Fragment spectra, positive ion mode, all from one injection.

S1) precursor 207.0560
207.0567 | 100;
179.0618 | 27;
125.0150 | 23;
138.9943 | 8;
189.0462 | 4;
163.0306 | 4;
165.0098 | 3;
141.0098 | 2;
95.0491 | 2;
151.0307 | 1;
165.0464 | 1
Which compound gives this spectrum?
The ion is C12H12ClO+. Retention time: 5.6 min.
Fragment ions: 207.0567 = precursor | 189.0462 = C12H10Cl+ (loss of H2O) | 179.0618 = C11H12Cl+ (loss of CO) | 165.0098 = C9H6ClO+ (loss of C3H6) | 163.0306 = C10H8Cl+ (loss of C2H4O) | 151.0307 = C9H8Cl+ (loss of C3H4O) | 141.0098 = C7H6ClO+ (loss of C5H6) | 138.9943 = C7H4ClO+ (loss of C5H8) | 125.0150 = C7H6Cl+ (loss of C5H6O) | 95.0491 = C6H7O+
Possible structures (probability): 2-(2-chlorophenyl)-2-hydroxycyclohexan-1-one, O=C1CCCCC1(O)c1ccccc1Cl as [M+H-H2O]+: 22% | 2-(4-chlorophenyl)cyclohex-2-en-1-one, O=C1CCCC=C1c1ccc(Cl)cc1 as [M+H]+: 4% | 2-[(2-chlorophenyl)methylidene]cyclopentan-1-one, O=C1CCCC1=Cc1ccccc1Cl as [M+H]+: 4% | none of these: 70%

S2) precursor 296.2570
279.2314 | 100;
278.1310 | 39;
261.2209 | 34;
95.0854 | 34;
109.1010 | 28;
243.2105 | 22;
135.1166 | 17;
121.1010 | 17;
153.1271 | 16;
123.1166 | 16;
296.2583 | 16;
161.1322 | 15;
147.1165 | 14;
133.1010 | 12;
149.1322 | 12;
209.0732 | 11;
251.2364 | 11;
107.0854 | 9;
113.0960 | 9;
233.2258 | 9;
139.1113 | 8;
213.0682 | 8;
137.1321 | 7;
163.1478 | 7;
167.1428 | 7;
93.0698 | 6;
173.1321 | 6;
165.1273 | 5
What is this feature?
The ion is C18H34NO2+. Retention time: 5.8 min.
Fragment ions: 296.2583 = precursor | 279.2314 = C18H31O2+ (loss of NH3) | 261.2209 = C18H29O+ (loss of H2O + NH3) | 251.2364 = C17H31O+ (loss of CH3NO) | 243.2105 = C18H27+ (loss of 2 H2O + NH3) | 233.2258 = C17H29+ (loss of CH5NO2) | 167.1428 = C11H19O+ | 165.1273 = C11H17O+ | 163.1478 = C12H19+ | 161.1322 = C12H17+ | 153.1271 = C10H17O+ | 149.1322 = C11H17+ | 147.1165 = C11H15+ | 139.1113 = C9H15O+ | 137.1321 = C10H17+ | 135.1166 = C10H15+ | 133.1010 = C10H13+ | 123.1166 = C9H15+ | 121.1010 = C9H13+ | 113.0960 = C7H13O+ | 109.1010 = C8H13+ | 107.0854 = C8H11+ | 95.0854 = C7H11+ | 93.0698 = C7H9+

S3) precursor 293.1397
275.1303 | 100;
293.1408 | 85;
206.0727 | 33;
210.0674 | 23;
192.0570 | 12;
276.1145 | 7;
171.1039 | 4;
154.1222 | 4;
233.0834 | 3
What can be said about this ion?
Ion C16H22ClN2O+, likely [M+H]+ of C16H21ClN2O; structure open. Retention time: 5.8 min.
Fragment ions: 293.1408 = precursor | 276.1145 = C16H19ClNO+ (loss of NH3) | 275.1303 = C16H20ClN2+ (loss of H2O) | 210.0674 = C11H13ClNO+ (loss of C5H9N) | 206.0727 = C12H13ClN+ (loss of C4H9NO) | 192.0570 = C11H11ClN+

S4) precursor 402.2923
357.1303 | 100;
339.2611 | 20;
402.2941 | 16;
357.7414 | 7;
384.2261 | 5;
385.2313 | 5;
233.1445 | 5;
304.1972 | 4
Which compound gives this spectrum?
No confident match or formula. Retention time: 6.3 min.

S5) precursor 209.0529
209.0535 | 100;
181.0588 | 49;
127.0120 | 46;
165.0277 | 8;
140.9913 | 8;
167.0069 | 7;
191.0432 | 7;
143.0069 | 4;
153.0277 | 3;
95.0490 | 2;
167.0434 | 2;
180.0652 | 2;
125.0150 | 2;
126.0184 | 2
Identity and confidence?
Precursor ion composition C9H12ClF2O+; no structure assigned. Retention time: 6.4 min.
Fragment ions: 209.0535 = precursor | 191.0432 = C9H10ClF2+ (loss of H2O) | 181.0588 = C8H12ClF2+ (loss of CO) | 167.0434 = C7H10ClF2+ (loss of C2H2O) | 167.0069 = C6H6ClF2O+ (loss of C3H6) | 165.0277 = C7H8ClF2+ (loss of C2H4O) | 153.0277 = C6H8ClF2+ (loss of C3H4O) | 143.0069 = C4H6ClF2O+ (loss of C5H6) | 140.9913 = C4H4ClF2O+ (loss of C5H8) | 127.0120 = C4H6ClF2+ (loss of C5H6O) | 95.0490 = C6H7O+

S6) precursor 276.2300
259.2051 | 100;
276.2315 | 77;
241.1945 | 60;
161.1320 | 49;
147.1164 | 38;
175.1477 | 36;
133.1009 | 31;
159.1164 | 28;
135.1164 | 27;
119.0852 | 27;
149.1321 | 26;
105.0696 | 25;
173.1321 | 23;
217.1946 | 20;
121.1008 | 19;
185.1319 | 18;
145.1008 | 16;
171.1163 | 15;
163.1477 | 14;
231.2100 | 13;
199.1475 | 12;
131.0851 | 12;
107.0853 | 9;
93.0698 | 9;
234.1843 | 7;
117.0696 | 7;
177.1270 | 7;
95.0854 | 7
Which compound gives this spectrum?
The ion is C18H30NO+. Retention time: 6.6 min.
Fragment ions: 276.2315 = precursor | 259.2051 = C18H27O+ (loss of NH3) | 241.1945 = C18H25+ (loss of H2O + NH3) | 234.1843 = C15H24NO+ (loss of C3H6) | 231.2100 = C17H27+ (loss of CH3NO) | 217.1946 = C16H25+ (loss of C2H5NO) | 199.1475 = C15H19+ (loss of C3H11NO) | 177.1270 = C12H17O+ (loss of C6H13N) | 175.1477 = C13H19+ | 173.1321 = C13H17+ | 163.1477 = C12H19+ | 161.1320 = C12H17+ | 159.1164 = C12H15+ | 149.1321 = C11H17+ | 147.1164 = C11H15+ | 145.1008 = C11H13+ | 135.1164 = C10H15+ | 133.1009 = C10H13+ | 131.0851 = C10H11+ | 121.1008 = C9H13+ | 119.0852 = C9H11+ | 117.0696 = C9H9+ | 107.0853 = C8H11+ | 105.0696 = C8H9+ | 95.0854 = C7H11+ | 93.0698 = C7H9+

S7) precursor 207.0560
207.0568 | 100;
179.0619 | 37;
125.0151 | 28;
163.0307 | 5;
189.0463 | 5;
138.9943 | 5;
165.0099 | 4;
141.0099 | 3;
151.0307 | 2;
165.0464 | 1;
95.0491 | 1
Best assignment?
The ion is C12H12ClO+. Possibly formed in the source. Retention time: 6.6 min.
Fragment ions: 207.0568 = precursor | 189.0463 = C12H10Cl+ (loss of H2O) | 179.0619 = C11H12Cl+ (loss of CO) | 165.0099 = C9H6ClO+ (loss of C3H6) | 163.0307 = C10H8Cl+ (loss of C2H4O) | 151.0307 = C9H8Cl+ (loss of C3H4O) | 141.0099 = C7H6ClO+ (loss of C5H6) | 138.9943 = C7H4ClO+ (loss of C5H8) | 125.0151 = C7H6Cl+ (loss of C5H6O)

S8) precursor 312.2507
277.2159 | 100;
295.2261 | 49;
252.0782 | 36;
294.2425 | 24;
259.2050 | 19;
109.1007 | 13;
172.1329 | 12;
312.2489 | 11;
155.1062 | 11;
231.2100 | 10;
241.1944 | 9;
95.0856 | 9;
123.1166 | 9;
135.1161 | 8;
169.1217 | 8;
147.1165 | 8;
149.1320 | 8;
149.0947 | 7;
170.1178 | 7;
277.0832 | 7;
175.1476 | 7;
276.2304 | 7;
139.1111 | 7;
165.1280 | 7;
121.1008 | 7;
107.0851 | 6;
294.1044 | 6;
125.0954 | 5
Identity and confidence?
The ion is C18H34NO3+. Retention time: 6.7 min.
Fragment ions: 295.2261 = C18H31O3+ (loss of NH3) | 294.2425 = C18H32NO2+ (loss of H2O) | 277.2159 = C18H29O2+ (loss of H2O + NH3) | 276.2304 = C18H30NO+ (loss of 2 H2O) | 259.2050 = C18H27O+ (loss of 2 H2O + NH3) | 241.1944 = C18H25+ (loss of H9NO3) | 231.2100 = C17H27+ (loss of CH7NO3) | 172.1329 = C9H18NO2+ | 170.1178 = C9H16NO2+ | 169.1217 = C10H17O2+ | 165.1280 = C11H17O+ | 155.1062 = C9H15O2+ | 149.1320 = C11H17+ | 147.1165 = C11H15+ | 139.1111 = C9H15O+ | 135.1161 = C10H15+ | 125.0954 = C8H13O+ | 123.1166 = C9H15+ | 121.1008 = C9H13+ | 109.1007 = C8H13+ | 107.0851 = C8H11+ | 95.0856 = C7H11+

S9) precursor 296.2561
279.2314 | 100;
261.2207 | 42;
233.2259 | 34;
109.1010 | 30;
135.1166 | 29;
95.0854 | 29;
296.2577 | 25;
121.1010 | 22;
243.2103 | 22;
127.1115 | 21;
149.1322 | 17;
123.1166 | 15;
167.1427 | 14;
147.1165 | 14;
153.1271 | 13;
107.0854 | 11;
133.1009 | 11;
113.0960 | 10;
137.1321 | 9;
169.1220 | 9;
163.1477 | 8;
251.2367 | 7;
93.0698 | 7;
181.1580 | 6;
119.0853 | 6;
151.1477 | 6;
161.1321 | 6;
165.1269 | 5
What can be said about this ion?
The ion is C18H34NO2+. Retention time: 6.9 min.
Fragment ions: 296.2577 = precursor | 279.2314 = C18H31O2+ (loss of NH3) | 261.2207 = C18H29O+ (loss of H2O + NH3) | 251.2367 = C17H31O+ (loss of CH3NO) | 243.2103 = C18H27+ (loss of 2 H2O + NH3) | 233.2259 = C17H29+ (loss of CH5NO2) | 181.1580 = C12H21O+ | 169.1220 = C10H17O2+ | 167.1427 = C11H19O+ | 165.1269 = C11H17O+ | 163.1477 = C12H19+ | 161.1321 = C12H17+ | 153.1271 = C10H17O+ | 151.1477 = C11H19+ | 149.1322 = C11H17+ | 147.1165 = C11H15+ | 137.1321 = C10H17+ | 135.1166 = C10H15+ | 133.1009 = C10H13+ | 127.1115 = C8H15O+ | 123.1166 = C9H15+ | 121.1010 = C9H13+ | 119.0853 = C9H11+ | 113.0960 = C7H13O+ | 109.1010 = C8H13+ | 107.0854 = C8H11+ | 95.0854 = C7H11+ | 93.0698 = C7H9+

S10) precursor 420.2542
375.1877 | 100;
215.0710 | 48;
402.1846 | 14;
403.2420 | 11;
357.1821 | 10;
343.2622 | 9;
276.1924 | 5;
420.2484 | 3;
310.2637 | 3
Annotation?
Not annotated. Retention time: 7.0 min.

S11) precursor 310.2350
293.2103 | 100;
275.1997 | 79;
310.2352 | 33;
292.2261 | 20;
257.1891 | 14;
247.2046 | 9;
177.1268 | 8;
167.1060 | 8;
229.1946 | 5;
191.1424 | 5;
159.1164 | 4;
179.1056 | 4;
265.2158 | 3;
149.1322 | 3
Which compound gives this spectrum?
The ion is C18H32NO3+. Retention time: 7.0 min.
Fragment ions: 310.2352 = precursor | 293.2103 = C18H29O3+ (loss of NH3) | 292.2261 = C18H30NO2+ (loss of H2O) | 275.1997 = C18H27O2+ (loss of H2O + NH3) | 257.1891 = C18H25O+ (loss of 2 H2O + NH3) | 247.2046 = C17H27O+ (loss of CH5NO2) | 229.1946 = C17H25+ (loss of CH7NO3) | 191.1424 = C13H19O+ | 177.1268 = C12H17O+ | 167.1060 = C10H15O2+

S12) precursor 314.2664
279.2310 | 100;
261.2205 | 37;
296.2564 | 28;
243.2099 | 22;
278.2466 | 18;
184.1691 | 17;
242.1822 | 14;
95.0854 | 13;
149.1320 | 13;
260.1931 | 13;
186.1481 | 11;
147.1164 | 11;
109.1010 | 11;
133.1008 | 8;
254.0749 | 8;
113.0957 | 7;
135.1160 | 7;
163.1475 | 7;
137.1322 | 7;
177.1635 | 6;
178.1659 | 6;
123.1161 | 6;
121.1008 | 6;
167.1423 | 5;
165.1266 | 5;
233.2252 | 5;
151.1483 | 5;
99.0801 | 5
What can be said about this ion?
The ion is C18H36NO3+. Retention time: 7.0 min.
Fragment ions: 296.2564 = C18H34NO2+ (loss of H2O) | 279.2310 = C18H31O2+ (loss of H2O + NH3) | 278.2466 = C18H32NO+ (loss of 2 H2O) | 261.2205 = C18H29O+ (loss of 2 H2O + NH3) | 243.2099 = C18H27+ (loss of H9NO3) | 233.2252 = C17H29+ (loss of CH7NO3) | 186.1481 = C10H20NO2+ | 184.1691 = C11H22NO+ | 167.1423 = C11H19O+ | 165.1266 = C11H17O+ | 163.1475 = C12H19+ | 151.1483 = C11H19+ | 149.1320 = C11H17+ | 147.1164 = C11H15+ | 137.1322 = C10H17+ | 135.1160 = C10H15+ | 133.1008 = C10H13+ | 123.1161 = C9H15+ | 121.1008 = C9H13+ | 113.0957 = C7H13O+ | 109.1010 = C8H13+ | 99.0801 = C6H11O+ | 95.0854 = C7H11+

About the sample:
Sample origin: Mus musculus
MS platform: LTQ Orbitrap Velos
Sample metadata: material: brain cortex; time: 1 days; treatment: wild-type West Nile virus; method: LC-MS/MS lipidomics, positive mode, C18 150 mm; strain: C57BL/6J; extract: MPLEx chloroform/methanol, lipid phase
Dataset: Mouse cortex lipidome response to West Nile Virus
